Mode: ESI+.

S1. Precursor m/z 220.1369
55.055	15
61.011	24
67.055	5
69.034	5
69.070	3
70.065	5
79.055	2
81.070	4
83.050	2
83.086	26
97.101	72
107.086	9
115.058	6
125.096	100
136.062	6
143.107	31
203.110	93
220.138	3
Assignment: Fragment formulas: 203.110 C10H19O2S+, 125.096 C8H13O+. Ion formula C10H22NO2S+; adduct and structure open. Class: Lactones. Eluted at 3.3 min.

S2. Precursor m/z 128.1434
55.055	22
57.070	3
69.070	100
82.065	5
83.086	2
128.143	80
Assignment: Fragments: 69.070 C5H9+, 55.055 C4H7+. Ion formula C8H18N+; adduct and structure open. Eluted at 3.4 min.

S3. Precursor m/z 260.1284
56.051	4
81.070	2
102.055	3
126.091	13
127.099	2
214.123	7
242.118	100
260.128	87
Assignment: Assigned ions: 242.118 C15H16NO2+, 214.123 C14H16NO+, 126.091 C7H12NO+. Ion formula C15H18NO3+; adduct and structure open. Eluted at 3.4 min.

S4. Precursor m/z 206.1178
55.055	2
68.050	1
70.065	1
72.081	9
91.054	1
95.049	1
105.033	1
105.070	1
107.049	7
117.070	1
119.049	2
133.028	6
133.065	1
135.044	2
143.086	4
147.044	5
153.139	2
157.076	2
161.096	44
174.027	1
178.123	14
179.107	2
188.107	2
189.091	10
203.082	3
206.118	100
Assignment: Fragments: 189.091 C12H13O2+, 178.123 C11H16NO+, 161.096 C11H13O+, 133.028 C8H5O2+, 107.049 C7H7O+, 72.081 C4H10N+. Ion formula C12H16NO2+; adduct and structure open. Eluted at 3.4 min.

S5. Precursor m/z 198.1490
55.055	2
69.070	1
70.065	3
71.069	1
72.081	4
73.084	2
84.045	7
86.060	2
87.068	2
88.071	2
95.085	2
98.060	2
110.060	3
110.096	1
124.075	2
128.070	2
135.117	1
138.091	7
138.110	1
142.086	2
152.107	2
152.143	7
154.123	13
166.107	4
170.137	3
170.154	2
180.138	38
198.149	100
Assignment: Main product ions: 180.138 C11H18NO+, 154.123 C9H16NO+, 152.143 C10H18N+, 138.091 C8H12NO+, 84.045 C4H6NO+, 72.081 C4H10N+. Ion formula C11H20NO2+; adduct and structure open. Eluted at 3.4 min.

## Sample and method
Organism listed for the study: Bacteria
Mass spectrometer: Q Exactive
Run details: strain: JB182; treatment: iron added
Project: Cheese culture extracts 20190516
Repository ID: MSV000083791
